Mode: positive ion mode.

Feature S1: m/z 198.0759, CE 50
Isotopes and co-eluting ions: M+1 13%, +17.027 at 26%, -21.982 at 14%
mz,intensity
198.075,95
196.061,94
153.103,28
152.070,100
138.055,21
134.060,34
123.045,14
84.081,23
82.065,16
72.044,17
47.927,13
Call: C9H12NO4+; most likely C9H11NO4 as [M+H]+. No structure assigned. Confidence 0.84. tR 757 s.
Possible structures for C9H11NO4 [M+H]+ (probability): dopa, NC(Cc1ccc(O)c(O)c1)C(=O)O: 0.25; 2-(4-hydroxy-3,5-dimethyl-6-oxo-1H-pyridin-2-yl)acetic acid, Cc1c(O)nc(CC(=O)O)c(C)c1O: 0.04; 3, 4 Dihydroxy phenyl alanine, CC(Nc1ccc(O)c(O)c1)C(=O)O: 0.03; other: 0.68
Peak formulas, by exact mass: m/z 198.075 precursor; m/z 152.070 C8H10NO2+ (loss of CH2O2); m/z 138.055 C7H8NO2+ (loss of C2H4O2); m/z 134.060 C8H8NO+ (loss of CH2O2 + H2O); m/z 123.045 C7H7O2+ (loss of C2H5NO2); m/z 84.081 C5H10N+ (loss of C4H2O4); m/z 82.065 C5H8N+ (loss of C4H4O4); m/z 72.044 C3H6NO+ (loss of C6H6O3)

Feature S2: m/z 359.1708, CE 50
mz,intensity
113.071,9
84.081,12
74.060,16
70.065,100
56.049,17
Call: Best ion formula, uncertain: C18H23N4O4+. Confidence 0.65. tR 742 s.
Peak formulas, by exact mass: m/z 113.071 C5H9N2O+; m/z 84.081 C5H10N+; m/z 74.060 C3H8NO+; m/z 70.065 C4H8N+; m/z 56.049 C3H6N+

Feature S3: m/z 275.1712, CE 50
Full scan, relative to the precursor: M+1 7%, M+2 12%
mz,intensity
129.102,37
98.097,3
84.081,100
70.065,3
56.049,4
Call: Composition C11H23N4O4+; not identified further. Class: Carboxylic acids and derivatives. Confidence 1.00. tR 851 s.
Peak formulas, by exact mass: m/z 129.102 C6H13N2O+ (loss of C5H10N2O3); m/z 84.081 C5H10N+ (loss of C6H13N3O4)

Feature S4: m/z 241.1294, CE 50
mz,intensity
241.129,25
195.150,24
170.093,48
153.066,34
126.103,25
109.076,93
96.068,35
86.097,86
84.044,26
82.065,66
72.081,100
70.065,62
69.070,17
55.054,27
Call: C10H17N4O3+; most likely C10H16N4O3 as [M+H]+. No structure assigned. Confidence 0.99. tR 764 s.
Possible structures for C10H16N4O3 [M+H]+ (probability): Anserine, Cn1cncc1CC(NC(=O)CCN)C(=O)O: 0.30; CC(NC(=O)C(N)Cc1cncn1C)C(=O)O: 0.08; CC(N)C(=O)NC(Cc1cncn1C)C(=O)O: 0.05; Cn1cnc(CC(N)C(=O)OC(=O)CCN)c1: 0.04; other: 0.53
Peak formulas, by exact mass: m/z 241.129 precursor; m/z 170.093 C7H12N3O2+ (loss of C3H5NO); m/z 153.066 C7H9N2O2+ (loss of C3H8N2O); m/z 109.076 C6H9N2+ (loss of C4H8N2O3); m/z 86.097 C5H12N+ (loss of C5H5N3O3); m/z 84.044 C4H6NO+ (loss of C6H11N3O2); m/z 82.065 C5H8N+ (loss of C5H9N3O3); m/z 72.081 C4H10N+ (loss of C6H7N3O3); m/z 70.065 C4H8N+ (loss of C6H9N3O3); m/z 69.070 C5H9+ (loss of C5H8N4O3); m/z 55.054 C4H7+ (loss of C6H10N4O3)

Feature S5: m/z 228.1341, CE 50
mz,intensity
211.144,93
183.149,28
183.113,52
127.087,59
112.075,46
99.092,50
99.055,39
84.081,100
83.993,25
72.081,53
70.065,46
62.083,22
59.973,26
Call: Composition C10H18N3O3+; not identified further. This ion alone may not settle the call. Confidence 0.97. tR 1174 s.
Peak formulas, by exact mass: m/z 183.113 C9H15N2O2+ (loss of CH3NO); m/z 127.087 C6H11N2O+ (loss of C4H7NO2); m/z 112.075 C6H10NO+ (loss of C4H8N2O2); m/z 99.092 C5H11N2+ (loss of C5H7NO3); m/z 99.055 C4H7N2O+ (loss of C6H11NO2); m/z 84.081 C5H10N+ (loss of C5H8N2O3); m/z 72.081 C4H10N+ (loss of C6H8N2O3); m/z 70.065 C4H8N+ (loss of C6H10N2O3)

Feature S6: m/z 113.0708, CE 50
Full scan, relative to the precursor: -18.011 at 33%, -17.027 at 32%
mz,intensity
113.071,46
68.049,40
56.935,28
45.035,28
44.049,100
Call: Composition C5H9N2O+; not identified further. Confidence 0.98. tR 1124 s.
Peak formulas, by exact mass: m/z 113.071 precursor; m/z 68.049 C4H6N+ (loss of CH3NO); m/z 44.049 C2H6N+ (loss of C3H3NO)

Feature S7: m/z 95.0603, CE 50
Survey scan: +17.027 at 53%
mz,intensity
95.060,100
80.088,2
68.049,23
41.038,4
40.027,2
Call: C5H7N2+; most likely C5H6N2 as [M+H]+. No structure assigned. Confidence 0.91. tR 717 s.
Possible structures for C5H6N2 [M+H]+ (probability): 4-Methylpyrimidine, Cc1ccncn1: 0.10; other: 0.90
Peak formulas, by exact mass: m/z 95.060 precursor; m/z 68.049 C4H6N+ (loss of HCN); m/z 41.038 C3H5+ (loss of C2H2N2)

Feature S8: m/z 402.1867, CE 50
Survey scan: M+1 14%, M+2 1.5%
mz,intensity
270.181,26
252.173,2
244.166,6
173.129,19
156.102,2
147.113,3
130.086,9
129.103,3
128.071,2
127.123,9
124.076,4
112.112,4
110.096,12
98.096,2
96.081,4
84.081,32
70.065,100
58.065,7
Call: C17H28N3O8+ fits the precursor and fragments; [M+H]+ of C17H27N3O8. Structure not assigned. tR 765 s.
Peak formulas, by exact mass: m/z 270.181 C13H24N3O3+ (loss of C4H4O5); m/z 244.166 C11H22N3O3+ (loss of C6H6O5); m/z 173.129 C8H17N2O2+; m/z 130.086 C6H12NO2+; m/z 127.123 C7H15N2+; m/z 124.076 C7H10NO+; m/z 112.112 C7H14N+; m/z 110.096 C7H12N+; m/z 96.081 C6H10N+; m/z 84.081 C5H10N+; m/z 70.065 C4H8N+; m/z 58.065 C3H8N+

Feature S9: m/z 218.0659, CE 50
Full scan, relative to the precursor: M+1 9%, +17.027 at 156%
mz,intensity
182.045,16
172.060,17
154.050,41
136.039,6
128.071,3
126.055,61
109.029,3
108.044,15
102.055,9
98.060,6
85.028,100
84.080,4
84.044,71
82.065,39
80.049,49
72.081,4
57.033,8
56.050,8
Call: Composition C8H12NO6+; not identified further. Class: Carboxylic acids and derivatives. Confidence 1.00. tR 759 s.
Peak formulas, by exact mass: m/z 182.045 C8H8NO4+ (loss of 2 H2O); m/z 172.060 C7H10NO4+ (loss of CH2O2); m/z 154.050 C7H8NO3+ (loss of CH2O2 + H2O); m/z 136.039 C7H6NO2+ (loss of CH6O4); m/z 126.055 C6H8NO2+ (loss of C2H4O4); m/z 108.044 C6H6NO+ (loss of C2H6O5); m/z 102.055 C4H8NO2+ (loss of C4H4O4); m/z 98.060 C5H8NO+ (loss of C3H4O5); m/z 85.028 C4H5O2+ (loss of C4H7NO4); m/z 84.080 C5H10N+ (loss of C3H2O6); m/z 84.044 C4H6NO+ (loss of C4H6O5); m/z 82.065 C5H8N+ (loss of C3H4O6); m/z 80.049 C5H6N+ (loss of C3H6O6); m/z 57.033 C3H5O+ (loss of C5H7NO5); m/z 56.050 C3H6N+ (loss of C5H6O6)

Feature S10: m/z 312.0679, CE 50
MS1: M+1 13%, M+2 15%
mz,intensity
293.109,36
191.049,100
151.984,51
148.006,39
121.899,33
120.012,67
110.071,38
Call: C9H18N3O5S2+; most likely C9H17N3O5S2 as [M+H]+. No structure assigned. Class: Carboxylic acids and derivatives. Confidence 0.94. tR 821 s.
Possible structures for C9H17N3O5S2 [M+H]+ (probability): CC(N)C(=O)NC(CSSCC(N)C(=O)O)C(=O)O (in silico): 0.13; CC(NC(=O)C(N)CSSCC(N)C(=O)O)C(=O)O (in silico): 0.03; other: 0.84
Peak formulas, by exact mass: m/z 191.049 C6H11N2O3S+ (loss of C3H7NO2S); m/z 151.984 C3H6NO2S2+ (loss of C6H12N2O3); m/z 148.006 C4H6NO3S+ (loss of C5H12N2O2S); m/z 120.012 C3H6NO2S+ (loss of C6H12N2O3S); m/z 110.071 C5H8N3+

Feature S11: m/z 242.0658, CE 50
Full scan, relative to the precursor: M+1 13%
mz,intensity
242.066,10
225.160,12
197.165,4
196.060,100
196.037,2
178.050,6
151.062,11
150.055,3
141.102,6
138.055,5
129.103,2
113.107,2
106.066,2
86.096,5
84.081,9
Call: C10H12NO6+; most likely C10H11NO6 as [M+H]+. No structure assigned. Class: Carboxylic acids and derivatives. Confidence 0.86. tR 887 s.
Possible structures for C10H11NO6 [M+H]+ (probability): O=C(O)CN(CC(=O)O)c1ccc(O)c(O)c1 (in silico): 0.09; O=C(O)CN(CC(=O)O)c1cc(O)cc(O)c1 (in silico): 0.03; other: 0.88
Peak formulas, by exact mass: m/z 242.066 precursor; m/z 196.060 C9H10NO4+ (loss of CH2O2); m/z 178.050 C9H8NO3+ (loss of CH2O2 + H2O); m/z 151.062 C8H9NO2+•; m/z 138.055 C7H8NO2+ (loss of C3H4O4)

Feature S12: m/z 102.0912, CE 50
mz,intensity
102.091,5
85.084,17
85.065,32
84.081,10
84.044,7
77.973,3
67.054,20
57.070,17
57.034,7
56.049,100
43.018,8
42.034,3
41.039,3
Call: Composition C5H12NO+; not identified further. Confidence 1.00. tR 799 s.
Peak formulas, by exact mass: m/z 102.091 precursor; m/z 85.065 C5H9O+ (loss of NH3); m/z 84.081 C5H10N+ (loss of H2O); m/z 67.054 C5H7+ (loss of H2O + NH3); m/z 57.070 C4H9+ (loss of CH3NO); m/z 57.034 C3H5O+ (loss of C2H7N); m/z 56.049 C3H6N+ (loss of C2H6O); m/z 43.018 C2H3O+ (loss of C3H9N)

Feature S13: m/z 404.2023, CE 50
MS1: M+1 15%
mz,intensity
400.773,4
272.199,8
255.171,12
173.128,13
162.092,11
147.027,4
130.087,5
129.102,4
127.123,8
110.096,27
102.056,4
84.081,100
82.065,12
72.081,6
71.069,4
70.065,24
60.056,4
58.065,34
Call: Ion C17H30N3O8+; neutral C17H29N3O8, RDBE 5; structure open. tR 753 s.
Peak formulas, by exact mass: m/z 255.171 C13H23N2O3+ (loss of C4H7NO5); m/z 173.128 C8H17N2O2+; m/z 162.092 C10H12NO+; m/z 130.087 C6H12NO2+; m/z 127.123 C7H15N2+; m/z 110.096 C7H12N+; m/z 102.056 C4H8NO2+; m/z 84.081 C5H10N+; m/z 82.065 C5H8N+; m/z 72.081 C4H10N+; m/z 70.065 C4H8N+; m/z 58.065 C3H8N+

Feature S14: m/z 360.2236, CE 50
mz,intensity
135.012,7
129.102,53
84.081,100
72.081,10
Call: C15H30N5O5+; most likely C15H29N5O5 as [M+H]+. No structure assigned. Confidence 0.99. tR 786 s.
Peak formulas, by exact mass: m/z 129.102 C6H13N2O+; m/z 84.081 C5H10N+; m/z 72.081 C4H10N+

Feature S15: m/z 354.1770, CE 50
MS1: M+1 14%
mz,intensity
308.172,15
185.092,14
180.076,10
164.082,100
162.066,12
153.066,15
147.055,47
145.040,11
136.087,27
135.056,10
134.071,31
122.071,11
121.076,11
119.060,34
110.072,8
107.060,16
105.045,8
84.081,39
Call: C15H24N5O5+; most likely C15H23N5O5 as [M+H]+. No structure assigned. Confidence 0.76. tR 818 s.
Peak formulas, by exact mass: m/z 308.172 C14H22N5O3+ (loss of CH2O2); m/z 185.092 C8H13N2O3+ (loss of C7H11N3O2); m/z 180.076 C8H10N3O2+ (loss of C7H14N2O3); m/z 164.082 C8H10N3O+ (loss of C7H14N2O4); m/z 162.066 C8H8N3O+ (loss of C7H16N2O4); m/z 153.066 C7H9N2O2+; m/z 147.055 C8H7N2O+; m/z 145.040 C8H5N2O+; m/z 136.087 C7H10N3+; m/z 135.056 C7H7N2O+; m/z 134.071 C7H8N3+; m/z 122.071 C6H8N3+; m/z 121.076 C7H9N2+; m/z 119.060 C7H7N2+; m/z 110.072 C5H8N3+; m/z 107.060 C6H7N2+; m/z 105.045 C6H5N2+; m/z 84.081 C5H10N+

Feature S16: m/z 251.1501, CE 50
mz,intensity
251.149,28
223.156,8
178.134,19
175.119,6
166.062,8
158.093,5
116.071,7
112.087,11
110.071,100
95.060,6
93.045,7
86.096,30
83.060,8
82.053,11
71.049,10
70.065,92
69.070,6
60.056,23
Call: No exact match. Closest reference: Cyclo(his-pro), O=C1NC(Cc2cnc[nH]2)C(=O)N2CCCC12 ([M+H]+ 235.1190), shifted by +16.0313 (+CH4). Formula C12H18N4O2, [M+H]+. Treat the relationship as a lead only. tR 874 s.
Peak formulas, by exact mass: m/z 251.149 precursor; m/z 178.134 C10H16N3+ (loss of C2H3NO2); m/z 166.062 C7H8N3O2+ (loss of C5H11N); m/z 110.071 C5H8N3+ (loss of C7H11NO2); m/z 95.060 C5H7N2+ (loss of C7H12N2O2); m/z 93.045 C5H5N2+ (loss of C7H14N2O2); m/z 86.096 C5H12N+ (loss of C7H7N3O2); m/z 83.060 C4H7N2+ (loss of C8H12N2O2); m/z 70.065 C4H8N+ (loss of C8H11N3O2)

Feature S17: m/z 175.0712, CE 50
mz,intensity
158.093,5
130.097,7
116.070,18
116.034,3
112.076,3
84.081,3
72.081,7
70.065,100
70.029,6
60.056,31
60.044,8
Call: Composition C6H11N2O4+; not identified further. Class: Carboxylic acids and derivatives. Confidence 0.97. tR 742 s.
Peak formulas, by exact mass: m/z 116.070 C5H10NO2+ (loss of CHNO2); m/z 72.081 C4H10N+ (loss of C2HNO4); m/z 70.065 C4H8N+ (loss of C2H3NO4); m/z 70.029 C3H4NO+ (loss of C3H7NO3); m/z 60.044 C2H6NO+ (loss of C4H5NO3)

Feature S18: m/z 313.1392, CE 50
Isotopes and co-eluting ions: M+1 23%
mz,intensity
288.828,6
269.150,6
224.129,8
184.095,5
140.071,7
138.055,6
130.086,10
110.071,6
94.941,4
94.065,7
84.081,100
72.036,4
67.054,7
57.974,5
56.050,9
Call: Composition C14H21N2O6+; not identified further. Class: Carboxylic acids and derivatives. Confidence 0.99. tR 873 s.
Peak formulas, by exact mass: m/z 269.150 C13H21N2O4+ (loss of CO2); m/z 224.129 C12H18NO3+ (loss of C2H3NO3); m/z 140.071 C7H10NO2+ (loss of C7H11NO4); m/z 138.055 C7H8NO2+ (loss of C7H13NO4); m/z 130.086 C6H12NO2+ (loss of C8H9NO4); m/z 94.065 C6H8N+; m/z 84.081 C5H10N+; m/z 67.054 C5H7+; m/z 56.050 C3H6N+

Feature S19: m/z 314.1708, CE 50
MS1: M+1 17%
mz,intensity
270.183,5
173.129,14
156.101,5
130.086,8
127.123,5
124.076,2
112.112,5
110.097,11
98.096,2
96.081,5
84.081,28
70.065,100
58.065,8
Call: C14H24N3O5+; most likely C14H23N3O5 as [M+H]+. No structure assigned. Class: Carboxylic acids and derivatives. Confidence 0.77. tR 760 s.
Peak formulas, by exact mass: m/z 173.129 C8H17N2O2+ (loss of C6H7NO3); m/z 156.101 C8H14NO2+ (loss of C6H10N2O3); m/z 130.086 C6H12NO2+ (loss of C8H12N2O3); m/z 127.123 C7H15N2+ (loss of C7H9NO5); m/z 112.112 C7H14N+; m/z 110.097 C7H12N+; m/z 96.081 C6H10N+; m/z 84.081 C5H10N+; m/z 70.065 C4H8N+; m/z 58.065 C3H8N+

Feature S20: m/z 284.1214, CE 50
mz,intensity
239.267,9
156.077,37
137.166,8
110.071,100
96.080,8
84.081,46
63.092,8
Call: C10H19N3NaO5+; most likely C10H19N3O5 as [M+Na]+. No structure assigned. Class: Carboxylic acids and derivatives. This ion alone may not settle the call. Confidence 0.93. tR 806 s.
Peak formulas, by exact mass: m/z 156.077 C6H10N3O2+ (loss of C4H9NaO3); m/z 110.071 C5H8N3+ (loss of C5H11NaO5); m/z 96.080 C6H10N+ (loss of C4H9N2NaO5); m/z 84.081 C5H10N+

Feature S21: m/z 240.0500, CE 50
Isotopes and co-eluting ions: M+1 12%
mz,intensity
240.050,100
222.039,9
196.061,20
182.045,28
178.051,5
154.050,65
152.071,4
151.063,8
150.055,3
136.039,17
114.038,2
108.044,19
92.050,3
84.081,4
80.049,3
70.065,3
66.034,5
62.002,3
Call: C10H10NO6+; most likely C10H9NO6 as [M+H]+. No structure assigned. Confidence 0.76. tR 882 s.
Peak formulas, by exact mass: m/z 240.050 precursor; m/z 222.039 C10H8NO5+ (loss of H2O); m/z 196.061 C9H10NO4+ (loss of CO2); m/z 182.045 C8H8NO4+ (loss of C2H2O2); m/z 154.050 C7H8NO3+ (loss of C3H2O3); m/z 152.071 C8H10NO2+ (loss of C2O4); m/z 151.063 C8H9NO2+•; m/z 150.055 C8H8NO2+ (loss of C2H2O4); m/z 136.039 C7H6NO2+ (loss of C3H4O4); m/z 108.044 C6H6NO+ (loss of C4H4O5); m/z 92.050 C6H6N+ (loss of C4H4O6); m/z 80.049 C5H6N+ (loss of C5H4O6); m/z 66.034 C4H4N+ (loss of C6H6O6); m/z 62.002 C4N+ (loss of C6H10O6)

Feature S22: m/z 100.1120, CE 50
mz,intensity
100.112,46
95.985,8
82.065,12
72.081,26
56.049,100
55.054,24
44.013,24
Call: C6H14N+; most likely C6H13N as [M+H]+. No structure assigned. Confidence 0.97. tR 1125 s.
Possible structures for C6H13N [M+H]+ (probability): Cyclohexylamine, NC1CCCCC1: 0.20; 4-Methylpiperidine, CC1CCNCC1: 0.08; Hexamethyleneimine, C1CCCNCC1: 0.03; other: 0.69
Peak formulas, by exact mass: m/z 100.112 precursor; m/z 72.081 C4H10N+ (loss of C2H4); m/z 56.049 C3H6N+ (loss of C3H8); m/z 55.054 C4H7+ (loss of C2H7N)

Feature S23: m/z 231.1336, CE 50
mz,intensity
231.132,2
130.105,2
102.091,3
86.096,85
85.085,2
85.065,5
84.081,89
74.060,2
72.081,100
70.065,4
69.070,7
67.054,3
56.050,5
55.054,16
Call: Composition C10H19N2O4+; not identified further. Class: Carboxylic acids and derivatives. Confidence 0.99. tR 838 s.
Peak formulas, by exact mass: m/z 231.132 precursor; m/z 86.096 C5H12N+ (loss of C5H7NO4); m/z 85.065 C5H9O+ (loss of C5H10N2O3); m/z 84.081 C5H10N+ (loss of C5H9NO4); m/z 72.081 C4H10N+ (loss of C6H9NO4); m/z 69.070 C5H9+ (loss of C5H10N2O4); m/z 56.050 C3H6N+ (loss of C7H13NO4); m/z 55.054 C4H7+ (loss of C6H12N2O4)

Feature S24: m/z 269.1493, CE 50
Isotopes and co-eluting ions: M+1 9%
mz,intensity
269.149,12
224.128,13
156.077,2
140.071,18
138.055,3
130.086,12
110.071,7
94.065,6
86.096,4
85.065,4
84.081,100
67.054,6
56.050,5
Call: C13H21N2O4+; most likely C13H20N2O4 as [M+H]+. No structure assigned. Class: Carboxylic acids and derivatives. Confidence 0.91. tR 796 s.
Peak formulas, by exact mass: m/z 269.149 precursor; m/z 224.128 C12H18NO3+ (loss of CH3NO); m/z 140.071 C7H10NO2+ (loss of C6H11NO2); m/z 130.086 C6H12NO2+ (loss of C7H9NO2); m/z 94.065 C6H8N+ (loss of C7H13NO4); m/z 86.096 C5H12N+ (loss of C8H9NO4); m/z 84.081 C5H10N+ (loss of C8H11NO4); m/z 67.054 C5H7+; m/z 56.050 C3H6N+

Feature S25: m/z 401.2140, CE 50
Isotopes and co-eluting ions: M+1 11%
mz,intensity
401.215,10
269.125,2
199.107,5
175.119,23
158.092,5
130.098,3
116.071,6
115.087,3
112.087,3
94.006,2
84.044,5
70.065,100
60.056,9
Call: C16H29N6O6+; most likely C16H28N6O6 as [M+H]+. No structure assigned. Confidence 1.00. tR 788 s.
Peak formulas, by exact mass: m/z 401.215 precursor; m/z 199.107 C9H15N2O3+; m/z 175.119 C6H15N4O2+; m/z 158.092 C6H12N3O2+; m/z 116.071 C5H10NO2+; m/z 84.044 C4H6NO+; m/z 70.065 C4H8N+

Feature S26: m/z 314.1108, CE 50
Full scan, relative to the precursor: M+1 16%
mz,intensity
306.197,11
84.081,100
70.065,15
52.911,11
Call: C11H21KN3O5+; most likely C11H21N3O5 as [M+K]+. No structure assigned. Class: Carboxylic acids and derivatives. This ion alone may not settle the call. Confidence 0.92. tR 972 s.
Peak formulas, by exact mass: m/z 84.081 C5H10N+; m/z 70.065 C4H8N+

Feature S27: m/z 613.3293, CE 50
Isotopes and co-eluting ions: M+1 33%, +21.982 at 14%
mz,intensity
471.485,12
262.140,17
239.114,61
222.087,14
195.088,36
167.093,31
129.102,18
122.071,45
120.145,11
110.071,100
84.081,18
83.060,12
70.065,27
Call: Composition C26H45N8O9+; not identified further. Class: Polypeptides. Confidence 0.93. tR 877 s.
Peak formulas, by exact mass: m/z 239.114 C10H15N4O3+; m/z 222.087 C10H12N3O3+; m/z 195.088 C8H11N4O2+; m/z 167.093 C7H11N4O+; m/z 129.102 C6H13N2O+; m/z 122.071 C6H8N3+; m/z 110.071 C5H8N3+; m/z 84.081 C5H10N+; m/z 83.060 C4H7N2+; m/z 70.065 C4H8N+

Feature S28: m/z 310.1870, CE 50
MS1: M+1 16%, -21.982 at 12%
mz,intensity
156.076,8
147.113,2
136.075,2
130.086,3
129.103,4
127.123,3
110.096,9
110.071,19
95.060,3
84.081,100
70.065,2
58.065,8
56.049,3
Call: C14H24N5O3+ fits the precursor and fragments; [M+H]+ of C14H23N5O3. Structure not assigned. tR 784 s.
Peak formulas, by exact mass: m/z 156.076 C6H10N3O2+ (loss of C8H14N2O); m/z 129.103 C6H13N2O+ (loss of C8H11N3O2); m/z 110.096 C7H12N+; m/z 110.071 C5H8N3+; m/z 84.081 C5H10N+; m/z 58.065 C3H8N+

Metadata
Source: Escherichia coli
MS platform: Thermo Orbitrap Exploris 240
Time: 0 h
Material: culture supernatant
Dose: 4x MIC
Strain: clinical isolate
Study: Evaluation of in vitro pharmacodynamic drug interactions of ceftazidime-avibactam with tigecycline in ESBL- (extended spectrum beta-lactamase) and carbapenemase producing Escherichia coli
